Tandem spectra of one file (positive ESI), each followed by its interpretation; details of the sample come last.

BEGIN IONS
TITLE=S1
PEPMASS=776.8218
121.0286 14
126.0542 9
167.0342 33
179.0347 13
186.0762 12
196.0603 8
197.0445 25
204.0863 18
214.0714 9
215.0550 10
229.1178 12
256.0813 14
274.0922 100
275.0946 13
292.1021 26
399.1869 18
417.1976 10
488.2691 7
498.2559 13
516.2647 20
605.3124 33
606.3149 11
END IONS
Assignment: Not annotated. Retention 65 s.

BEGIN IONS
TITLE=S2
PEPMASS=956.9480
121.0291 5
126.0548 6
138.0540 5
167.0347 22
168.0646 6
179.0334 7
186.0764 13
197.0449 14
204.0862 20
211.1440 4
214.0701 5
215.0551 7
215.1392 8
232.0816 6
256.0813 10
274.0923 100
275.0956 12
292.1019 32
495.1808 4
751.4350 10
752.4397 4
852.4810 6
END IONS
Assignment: No annotation. Retention 110 s.

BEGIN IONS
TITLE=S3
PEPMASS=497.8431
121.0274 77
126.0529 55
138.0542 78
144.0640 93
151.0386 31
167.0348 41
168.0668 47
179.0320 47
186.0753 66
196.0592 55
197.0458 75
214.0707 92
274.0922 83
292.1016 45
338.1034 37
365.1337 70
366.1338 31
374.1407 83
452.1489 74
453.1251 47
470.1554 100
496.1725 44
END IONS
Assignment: No confident match or formula. Retention 45 s.

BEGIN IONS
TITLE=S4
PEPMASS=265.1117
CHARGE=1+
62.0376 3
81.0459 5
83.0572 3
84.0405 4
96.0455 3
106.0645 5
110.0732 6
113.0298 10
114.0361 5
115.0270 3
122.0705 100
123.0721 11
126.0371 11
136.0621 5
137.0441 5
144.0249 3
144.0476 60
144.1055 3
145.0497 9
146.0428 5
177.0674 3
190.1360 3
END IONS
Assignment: Composition C12H17N4OS+; not identified further. Class: Diazines. Retention 57 s.
Peaks: m/z 106.0645 C7H8N+ (loss of C5H9N3OS); m/z 114.0361 C5H8NS+ (loss of C7H9N3O); m/z 122.0705 C6H8N3+ (loss of C6H9NOS); m/z 126.0371 C6H8NS+ (loss of C6H9N3O); m/z 144.0476 C6H10NOS+ (loss of C6H7N3)

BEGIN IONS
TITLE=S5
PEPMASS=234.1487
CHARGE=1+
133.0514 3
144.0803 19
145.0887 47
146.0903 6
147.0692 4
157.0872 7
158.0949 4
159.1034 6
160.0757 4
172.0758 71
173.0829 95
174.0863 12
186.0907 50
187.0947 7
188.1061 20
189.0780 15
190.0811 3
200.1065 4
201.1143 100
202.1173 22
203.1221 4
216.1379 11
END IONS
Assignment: Composition C14H20NO2+; not identified further. Class: Indoles and derivatives. Retention 130 s.
Peaks: m/z 144.0803 C10H10N+ (loss of C4H10O2); m/z 145.0887 C10H11N+•; m/z 172.0758 C11H10NO+ (loss of C3H10O); m/z 173.0829 C11H11NO+•; m/z 186.0907 C12H12NO+ (loss of C2H8O); m/z 188.1061 C12H14NO+ (loss of C2H6O); m/z 200.1065 C13H14NO+ (loss of CH6O); m/z 201.1143 C13H15NO+•; m/z 216.1379 C14H18NO+ (loss of H2O)

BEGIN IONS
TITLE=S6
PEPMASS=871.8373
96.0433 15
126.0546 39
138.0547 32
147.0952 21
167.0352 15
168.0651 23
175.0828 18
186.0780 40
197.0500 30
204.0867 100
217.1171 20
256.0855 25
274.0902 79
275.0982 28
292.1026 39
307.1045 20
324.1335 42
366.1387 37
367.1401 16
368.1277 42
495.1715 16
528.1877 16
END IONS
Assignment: No annotation. Retention 94 s.

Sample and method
Source: Mus musculus
Instrument: impact
Study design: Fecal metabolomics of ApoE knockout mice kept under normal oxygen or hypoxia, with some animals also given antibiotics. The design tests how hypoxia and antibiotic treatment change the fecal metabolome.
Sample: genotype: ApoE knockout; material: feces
Title: ApoE-Knockout Mice Hypoxia Antibiotics
Repository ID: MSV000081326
